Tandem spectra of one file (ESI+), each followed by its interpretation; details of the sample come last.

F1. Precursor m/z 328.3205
328.3203 (999) "C20H42NO2+ (precursor)"
58.0660 (200) "C3H8N+"
104.0711 (162) "C4H10NO2+"
57.0707 (105) "C4H9+"
234.2241 (52)
188.0333 (47)
68.9494 (44)
Interpretation: The ion is C20H42NO2+. Class: Carboxylic acids and derivatives. It comes off at 47.5 min.

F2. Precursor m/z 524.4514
89.0603 (999)
507.4248 (486)
133.0859 (360)
71.0864 (348) "C5H11+"
57.0707 (323) "C4H9+"
85.1017 (262) "C6H13+"
524.4481 (157) "C28H62NO7+ (precursor)"
283.1753 (95) "C12H27O7+"
177.1125 (71)
370.3887 (64)
115.0996 (55)
Interpretation: C28H62NO7+; most likely C28H58O7 as [M+NH4]+. No structure assigned. Class: Organooxygen compounds. It comes off at 47.7 min.
Ranked candidates for C28H58O7 [M+NH4]+: CCCCCCCCCCCCCCCCOCCOCCOCCOCCOCCOCCO, p=30%; something else, p=70%

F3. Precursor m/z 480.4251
89.0602 (999)
463.3988 (925)
133.0862 (338)
71.0863 (319) "C5H11+"
57.0708 (244) "C4H9+"
239.1485 (174)
85.1017 (131) "C6H13+"
92.0109 (86)
177.1122 (73)
73.0656 (53) "C4H9O+"
64.9100 (42)
Interpretation: C26H58NO6+; most likely C26H54O6 as [M+NH4]+. No structure assigned. It comes off at 47.8 min.
Ranked candidates for C26H54O6 [M+NH4]+: 2-[2-[2-[2-(2-hexadecoxyethoxy)ethoxy]ethoxy]ethoxy]ethanol, CCCCCCCCCCCCCCCCOCCOCCOCCOCCOCCO, p=48%; something else, p=52%

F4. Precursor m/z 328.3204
328.3208 (999) "C20H42NO2+ (precursor)"
104.0709 (181) "C4H10NO2+"
57.0708 (131) "C4H9+"
219.1045 (85)
71.0441 (61)
71.0866 (57) "C5H11+"
Interpretation: The ion is C20H42NO2+. It comes off at 47.9 min.
Ranked candidates: carboxymethyl-hexadecyl-dimethylazanium, CCCCCCCCCCCCCCCC[N+](C)(C)CC(=O)[O-] as [M+H]+, p=18%; oleyl acetate, CCCCCCCCC=CCCCCCCCCOC(C)=O as [M+NH4]+, p=6%; something else, p=76%

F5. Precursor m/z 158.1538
158.1538 (999) "C9H20NO+ (precursor)"
102.0916 (294) "C5H12NO+ loss of C4H8"
57.0709 (98) "C4H9+ loss of C5H11NO"
86.0308 (92)
97.8728 (82)
50.0366 (73)
Interpretation: C9H20NO+; most likely C9H19NO as [M+H]+. No structure assigned. It comes off at 49.9 min.
Ranked candidates for C9H19NO [M+H]+: N,N-dibutylformamide, CCCCN(C=O)CCCC, p=35%; N-tert-butyl-2,2-dimethylpropanamide, CC(C)(C)NC(=O)C(C)(C)C, p=6%; something else, p=59%

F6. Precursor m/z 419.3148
71.0863 (999) "C5H11+"
149.0232 (792) "C8H5O3+"
57.0708 (615) "C4H9+"
85.1018 (496) "C6H13+"
Interpretation: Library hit: Diisononyl phthalate; C26H42O4; [M+H]+; CC(C)CCCCCCOC(=O)c1ccccc1C(=O)OCCCCCCC(C)C. Ambiguous: Maxacalcitol (C=C1C(=CC=C2CCCC3(C)C2CCC3C(C)OCCC(C)(C)O)CC(O)CC1O) fits too. It comes off at 50.1 min.

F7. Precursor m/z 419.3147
149.0232 (999) "C8H5O3+"
71.0863 (558) "C5H11+"
57.0708 (400) "C4H9+"
85.1017 (291) "C6H13+"
Interpretation: Putatively Diisononyl phthalate (C26H42O4, [M+H]+): CC(C)CCCCCCOC(=O)c1ccccc1C(=O)OCCCCCCC(C)C Regioisomers cannot be ruled out by MS2. It comes off at 52.1 min.

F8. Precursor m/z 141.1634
57.0708 (999) "C4H9+ loss of C6H12"
71.0862 (626) "C5H11+ loss of C5H10"
118.9675 (529)
85.1017 (202) "C6H13+ loss of C4H8"
117.9596 (158)
116.9717 (132)
59.9310 (126)
92.0094 (66)
128.0931 (59)
Interpretation: The ion is C10H21+. It comes off at 53.7 min.

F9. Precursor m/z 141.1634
57.0708 (999) "C4H9+ loss of C6H12"
71.0863 (605) "C5H11+ loss of C5H10"
85.1017 (298) "C6H13+ loss of C4H8"
118.9676 (229)
117.9599 (97)
53.0030 (96)
92.0133 (93)
59.9310 (70)
118.9595 (60)
102.9375 (53)
100.8876 (52)
63.9517 (45)
Interpretation: The ion is C10H21+. It comes off at 54.1 min.

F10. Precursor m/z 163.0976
54.0348 (999) "C3H4N+ loss of C5H7N3"
122.0714 (824) "C6H8N3+ loss of C2H3N"
163.0976 (730) "C8H11N4+ (precursor)"
81.0454 (660) "C4H5N2+ loss of C4H6N2"
82.0532 (405)
123.0792 (312) "C6H9N3+•"
140.0817 (297)
136.0868 (242) "C7H10N3+ loss of HCN"
98.0717 (68) "C4H8N3+ loss of C4H3N"
97.0765 (54) "C5H9N2+ loss of C3H2N2"
95.0607 (49) "C5H7N2+ loss of C3H4N2"
Interpretation: The ion is C8H11N4+. It comes off at 54.8 min.

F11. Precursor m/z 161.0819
161.0821 (999) "C8H9N4+ (precursor)"
120.0557 (819) "C6H6N3+ loss of C2H3N"
93.0452 (465) "C5H5N2+ loss of C3H4N2"
79.0297 (368) "C4H3N2+ loss of C4H6N2"
68.0503 (356) "C4H6N+ loss of C4H3N3"
121.0635 (212) "C6H7N3+•"
96.0448 (146)
134.0712 (135) "C7H8N3+ loss of HCN"
119.0605 (126) "C7H7N2+ loss of CH2N2"
95.0608 (114) "C5H7N2+ loss of C3H2N2"
54.0348 (69) "C3H4N+ loss of C5H5N3"
92.0499 (54) "C6H6N+ loss of C2H3N3"
111.0554 (53)
69.0455 (43) "C3H5N2+ loss of C5H4N2"
67.0299 (42) "C3H3N2+ loss of C5H6N2"
108.0559 (38) "C5H6N3+ loss of C3H3N"
66.0347 (36) "C4H4N+ loss of C4H5N3"
Interpretation: The ion is C8H9N4+. It comes off at 54.8 min.

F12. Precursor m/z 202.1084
161.0820 (999) "C8H9N4+ loss of C2H3N"
202.1084 (127) "C10H12N5+ (precursor)"
120.0557 (106) "C6H6N3+ loss of C4H6N2"
179.0925 (101)
93.0452 (46) "C5H5N2+ loss of C5H7N3"
Interpretation: The ion is C10H12N5+. It comes off at 54.9 min.

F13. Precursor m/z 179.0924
137.0820 (999) "C6H9N4+ loss of C2H2O"
95.0608 (238) "C5H7N2+ loss of C3H4N2O"
179.0925 (210) "C8H11N4O+ (precursor)"
68.0503 (56) "C4H6N+ loss of C4H5N3O"
Interpretation: The ion is C8H11N4O+. It comes off at 54.9 min.

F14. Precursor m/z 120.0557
120.0557 (999) "C6H6N3+ (precursor)"
79.0297 (934) "C4H3N2+ loss of C2H3N"
93.0452 (545) "C5H5N2+ loss of HCN"
68.0503 (50)
52.0191 (49) "C3H2N+ loss of C3H4N2"
Interpretation: The ion is C6H6N3+. It comes off at 54.9 min.

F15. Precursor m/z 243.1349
161.0820 (999) "C8H9N4+ loss of C4H6N2"
220.1191 (770)
202.1085 (703) "C10H12N5+ loss of C2H3N"
179.0926 (397)
243.1353 (83) "C12H15N6+ (precursor)"
120.0559 (42) "C6H6N3+ loss of C6H9N3"
Interpretation: The ion is C12H15N6+. This ion alone may not settle the call. It comes off at 54.9 min.

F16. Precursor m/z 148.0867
148.0869 (999) "C8H10N3+ (precursor)"
107.0607 (836) "C6H7N2+ loss of C2H3N"
66.0347 (429) "C4H4N+ loss of C4H6N2"
67.0299 (234) "C3H3N2+ loss of C5H7N"
66.0221 (123) "C3H2N2+•"
125.0711 (109)
106.0480 (66)
80.0500 (43) "C5H6N+ loss of C3H4N2"
130.0288 (41)
Interpretation: The ion is C8H10N3+. It comes off at 54.9 min.

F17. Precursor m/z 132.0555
91.0296 (999) "C5H3N2+ loss of C2H3N"
132.0556 (279) "C7H6N3+ (precursor)"
105.0450 (154) "C6H5N2+ loss of HCN"
80.0501 (80)
Interpretation: The ion is C7H6N3+. It comes off at 54.9 min.

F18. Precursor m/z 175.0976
175.0975 (999) "C9H11N4+ (precursor)"
83.0610 (612) "C4H7N2+ loss of C5H4N2"
93.0455 (393) "C5H5N2+ loss of C4H6N2"
134.0717 (379) "C7H8N3+ loss of C2H3N"
135.0789 (202) "C7H9N3+•"
123.0790 (93) "C6H9N3+•"
82.0532 (90)
66.0347 (87) "C4H4N+ loss of C5H7N3"
92.0375 (85) "C5H4N2+•"
107.0609 (76) "C6H7N2+ loss of C3H4N2"
93.0409 (55)
135.0670 (51) "C6H7N4+ loss of C3H4"
68.0501 (42) "C4H6N+ loss of C5H5N3"
148.0863 (34)
129.0126 (32)
106.0533 (29)
Interpretation: The ion is C9H11N4+. It comes off at 54.9 min.

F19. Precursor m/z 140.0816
58.0296 (999) "C2H4NO+ loss of C4H6N2"
99.0557 (770) "C4H7N2O+ loss of C2H3N"
98.0717 (726) "C4H8N3+ loss of C2H2O"
140.0816 (463) "C6H10N3O+ (precursor)"
67.0299 (308) "C3H3N2+ loss of C3H7NO"
56.0504 (307) "C3H6N+ loss of C3H4N2O"
122.0711 (301) "C6H8N3+ loss of H2O"
74.0607 (122) "C3H8NO+ loss of C3H2N2"
57.0456 (110) "C2H5N2+ loss of C4H5NO"
Interpretation: The ion is C6H10N3O+. It comes off at 54.9 min.

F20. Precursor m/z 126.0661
84.0563 (999) "C3H6N3+ loss of C2H2O"
111.0557 (163)
126.0665 (132) "C5H8N3O+ (precursor)"
97.0767 (47)
85.0402 (47) "C3H5N2O+ loss of C2H3N"
Interpretation: C5H8N3O+; most likely C5H7N3O as [M+H]+. No structure assigned. It comes off at 54.9 min.

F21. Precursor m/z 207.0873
137.0820 (999) "C6H9N4+ loss of C3H2O2"
179.0925 (896) "C8H11N4O+ loss of CO"
161.0820 (430) "C8H9N4+ loss of CH2O2"
95.0608 (193) "C5H7N2+ loss of C4H4N2O2"
165.0774 (164) "C7H9N4O+ loss of C2H2O"
207.0880 (131) "C9H11N4O2+ (precursor)"
120.0559 (81) "C6H6N3+ loss of C3H5NO2"
124.0505 (62) "C5H6N3O+ loss of C4H5NO"
201.9320 (48)
102.9963 (44)
Interpretation: The ion is C9H11N4O2+. It comes off at 54.9 min.

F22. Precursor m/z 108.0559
67.0299 (999) "C3H3N2+ loss of C2H3N"
67.0424 (402)
81.0580 (150)
93.0452 (149)
68.0503 (106) "C4H6N+ loss of CN2"
80.0501 (68)
66.0347 (40) "C4H4N+ loss of CH2N2"
Interpretation: The ion is C5H6N3+. It comes off at 55.0 min.

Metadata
Instrument: Q Exactive
Study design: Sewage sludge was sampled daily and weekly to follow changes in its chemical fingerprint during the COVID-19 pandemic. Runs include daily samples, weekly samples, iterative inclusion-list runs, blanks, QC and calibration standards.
Material: sewage sludge
Method: iterative inclusion list acquisition
Title: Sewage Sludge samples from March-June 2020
Tags: sludge, wastewater, pharmaceuticals, COVID-19
